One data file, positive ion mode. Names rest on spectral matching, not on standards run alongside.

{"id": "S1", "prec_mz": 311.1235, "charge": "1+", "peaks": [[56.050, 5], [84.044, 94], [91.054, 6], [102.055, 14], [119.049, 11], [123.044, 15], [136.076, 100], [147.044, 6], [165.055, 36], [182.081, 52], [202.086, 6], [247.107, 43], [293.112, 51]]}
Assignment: [M+H]+ of alpha-Glutamyl-Tyrosine (C14H18N2O6); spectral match. NC(CCC(=O)O)C(=O)NC(Cc1ccc(O)cc1)C(=O)O. Class: Organic acids and derivatives / Carboxylic acids and derivatives. tR 67 s.
Peak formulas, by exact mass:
  84.044: C4H6NO+
  102.055: C4H8NO2+ from *C(N)CCC(=O)O
  136.076: C8H10NO+ tyrosine immonium
  165.055: C9H9O3+ from *C(Cc1ccc(O)cc1)C(=O)O
  182.081: C9H12NO3+ from *NC(Cc1ccc(O)cc1)C(=O)O
  202.086: C12H12NO2+
  247.107: C13H15N2O3+ (loss of CH2O2 + H2O)
  293.112: C14H17N2O5+ (loss of H2O)

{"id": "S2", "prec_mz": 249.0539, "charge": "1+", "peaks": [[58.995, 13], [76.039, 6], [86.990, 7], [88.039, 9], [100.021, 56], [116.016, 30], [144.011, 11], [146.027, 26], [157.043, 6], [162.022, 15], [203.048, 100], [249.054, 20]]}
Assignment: Ion C8H13N2O5S+, likely [M+H]+ of C8H12N2O5S; structure open. Likely class: Carboxylic acids and derivatives. (p = 0.99). tR 68 s.
Peak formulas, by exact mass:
  58.995: C2H3S+
  76.039: C2H6NO2+
  86.990: C3H3OS+
  88.039: C3H6NO2+
  100.021: C4H6NS+
  116.016: C4H6NOS+
  144.011: C5H6NO2S+
  146.027: C5H8NO2S+
  157.043: C6H9N2OS+ (loss of C2H4O4)
  162.022: C5H8NO3S+ (loss of C3H5NO2)
  203.048: C7H11N2O3S+ (loss of CH2O2)
  249.054: C8H13N2O5S+ precursor
Possible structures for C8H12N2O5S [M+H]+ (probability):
  CC1(C(=O)O)NC(C(=O)NCC(=O)O)CS1 (in silico) (0.17)
  O=C(O)CNC(=O)C1CSCC(C(=O)O)N1 (in silico) (0.03)
  something else (0.80)

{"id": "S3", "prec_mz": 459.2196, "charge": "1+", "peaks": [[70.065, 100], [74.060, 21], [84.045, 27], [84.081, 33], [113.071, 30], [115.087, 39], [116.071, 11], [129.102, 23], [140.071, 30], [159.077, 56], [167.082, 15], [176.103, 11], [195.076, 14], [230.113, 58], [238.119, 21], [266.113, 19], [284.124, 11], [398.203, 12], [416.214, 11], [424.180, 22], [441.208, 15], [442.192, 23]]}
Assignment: Ion formula C18H31N6O8+; adduct and structure open. Likely class: Polypeptides. (p = 0.95). tR 69 s.
Peak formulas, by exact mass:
  70.065: C4H8N+
  74.060: C3H8NO+
  84.045: C4H6NO+
  84.081: C5H10N+
  113.071: C5H9N2O+
  115.087: C5H11N2O+
  116.071: C5H10NO2+
  129.102: C6H13N2O+
  140.071: C7H10NO2+
  159.077: C6H11N2O3+
  167.082: C8H11N2O2+
  176.103: C6H14N3O3+
  195.076: C9H11N2O3+
  230.113: C9H16N3O4+
  238.119: C11H16N3O3+
  266.113: C12H16N3O4+
  284.124: C12H18N3O5+
  398.203: C17H28N5O6+ (loss of CH3NO2)
  416.214: C17H30N5O7+ (loss of HNCO)
  441.208: C18H29N6O7+ (loss of H2O)
  442.192: C18H28N5O8+ (loss of NH3)

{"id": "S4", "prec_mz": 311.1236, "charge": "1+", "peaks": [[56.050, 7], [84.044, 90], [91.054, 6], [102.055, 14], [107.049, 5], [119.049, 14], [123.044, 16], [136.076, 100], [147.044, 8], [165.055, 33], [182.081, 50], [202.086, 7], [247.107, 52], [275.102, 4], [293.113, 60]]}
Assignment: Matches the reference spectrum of alpha-Glutamyl-Tyrosine. Formula C14H18N2O6, ion [M+H]+, structure NC(CCC(=O)O)C(=O)NC(Cc1ccc(O)cc1)C(=O)O. Compound class: Organic acids and derivatives / Carboxylic acids and derivatives. tR 71 s.
Peak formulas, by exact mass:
  84.044: C4H6NO+
  102.055: C4H8NO2+ from *C(N)CCC(=O)O
  136.076: C8H10NO+ tyrosine immonium
  165.055: C9H9O3+ from *C(Cc1ccc(O)cc1)C(=O)O
  182.081: C9H12NO3+ from *NC(Cc1ccc(O)cc1)C(=O)O
  202.086: C12H12NO2+
  247.107: C13H15N2O3+ (loss of CH2O2 + H2O)
  293.113: C14H17N2O5+ (loss of H2O)

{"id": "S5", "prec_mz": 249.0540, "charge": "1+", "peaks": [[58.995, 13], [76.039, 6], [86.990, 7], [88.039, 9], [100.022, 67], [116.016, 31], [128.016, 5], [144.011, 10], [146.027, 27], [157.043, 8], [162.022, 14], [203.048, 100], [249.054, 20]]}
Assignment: Ion C8H13N2O5S+, likely [M+H]+ of C8H12N2O5S; structure open. Likely class: Carboxylic acids and derivatives. (p = 0.99). tR 72 s.
Peak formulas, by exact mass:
  58.995: C2H3S+
  76.039: C2H6NO2+
  86.990: C3H3OS+
  88.039: C3H6NO2+
  100.022: C4H6NS+
  116.016: C4H6NOS+
  128.016: C5H6NOS+
  144.011: C5H6NO2S+
  146.027: C5H8NO2S+
  157.043: C6H9N2OS+ (loss of C2H4O4)
  162.022: C5H8NO3S+ (loss of C3H5NO2)
  203.048: C7H11N2O3S+ (loss of CH2O2)
  249.054: C8H13N2O5S+ precursor
Possible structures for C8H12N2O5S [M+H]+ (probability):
  CC1(C(=O)O)NC(C(=O)NCC(=O)O)CS1 (in silico) (0.17)
  O=C(O)CNC(=O)C1CSCC(C(=O)O)N1 (in silico) (0.03)
  something else (0.80)

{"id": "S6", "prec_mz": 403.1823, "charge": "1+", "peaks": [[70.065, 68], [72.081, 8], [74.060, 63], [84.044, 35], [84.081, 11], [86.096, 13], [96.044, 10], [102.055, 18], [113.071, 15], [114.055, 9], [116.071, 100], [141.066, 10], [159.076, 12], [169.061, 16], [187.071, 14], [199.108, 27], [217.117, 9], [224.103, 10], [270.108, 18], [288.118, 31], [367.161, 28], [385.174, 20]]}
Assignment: Ion C16H27N4O8+, likely [M+H]+ of C16H26N4O8; structure open. (p = 1.00). tR 73 s.
Peak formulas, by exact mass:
  70.065: C4H8N+
  72.081: C4H10N+
  74.060: C3H8NO+
  84.044: C4H6NO+
  84.081: C5H10N+
  86.096: C5H12N+
  96.044: C5H6NO+
  102.055: C4H8NO2+
  113.071: C5H9N2O+
  114.055: C5H8NO2+
  116.071: C5H10NO2+
  141.066: C6H9N2O2+
  159.076: C6H11N2O3+
  169.061: C7H9N2O3+
  187.071: C7H11N2O4+
  199.108: C9H15N2O3+
  217.117: C9H17N2O4+
  224.103: C10H14N3O3+
  270.108: C11H16N3O5+
  288.118: C11H18N3O6+
  367.161: C16H23N4O6+ (loss of 2 H2O)
Possible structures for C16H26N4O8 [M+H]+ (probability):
  CC(O)C(NC(=O)CNC(=O)C(N)CCC(=O)O)C(=O)N1CCCC1C(=O)O (in silico) (0.18)
  something else (0.82)

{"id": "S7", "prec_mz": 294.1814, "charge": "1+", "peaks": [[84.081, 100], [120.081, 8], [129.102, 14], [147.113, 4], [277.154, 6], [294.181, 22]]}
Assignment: Ion formula C15H24N3O3+; adduct and structure open. Likely class: Carboxylic acids and derivatives. (p = 1.00). tR 75 s.
Peak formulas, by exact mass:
  84.081: C5H10N+
  120.081: C8H10N+
  129.102: C6H13N2O+
  147.113: C6H15N2O2+
  277.154: C15H21N2O3+ (loss of NH3)
  294.181: C15H24N3O3+ precursor

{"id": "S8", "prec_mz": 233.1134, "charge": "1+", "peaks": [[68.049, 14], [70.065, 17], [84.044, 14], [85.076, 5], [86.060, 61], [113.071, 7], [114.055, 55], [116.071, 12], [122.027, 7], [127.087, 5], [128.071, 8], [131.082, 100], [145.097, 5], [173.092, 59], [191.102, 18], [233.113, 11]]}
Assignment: Ion C9H17N2O5+, likely [M+H]+ of C9H16N2O5; structure open. Likely class: Carboxylic acids and derivatives. (p = 0.98). tR 75 s.
Peak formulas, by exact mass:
  68.049: C4H6N+
  70.065: C4H8N+
  84.044: C4H6NO+
  85.076: C4H9N2+
  86.060: C4H8NO+
  113.071: C5H9N2O+
  114.055: C5H8NO2+
  116.071: C5H10NO2+
  127.087: C6H11N2O+
  128.071: C6H10NO2+
  131.082: C5H11N2O2+
  145.097: C6H13N2O2+ (loss of C3H4O3)
  173.092: C7H13N2O3+ (loss of C2H4O2)
  191.102: C7H15N2O4+ (loss of C2H2O)
  233.113: C9H17N2O5+ precursor
Possible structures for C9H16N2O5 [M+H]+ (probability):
  CC(=O)NC(CCCN(O)C(C)=O)C(=O)O (in silico) (0.13)
  something else (0.87)

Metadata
Organism or sample type: Homo sapiens
Mass spectrometer: Q Exactive
Treatment: before Trikafta
Clinical group: cystic fibrosis
Project: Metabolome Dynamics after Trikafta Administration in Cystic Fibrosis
Tags: Cystic fibrosis, TRIKAFTA
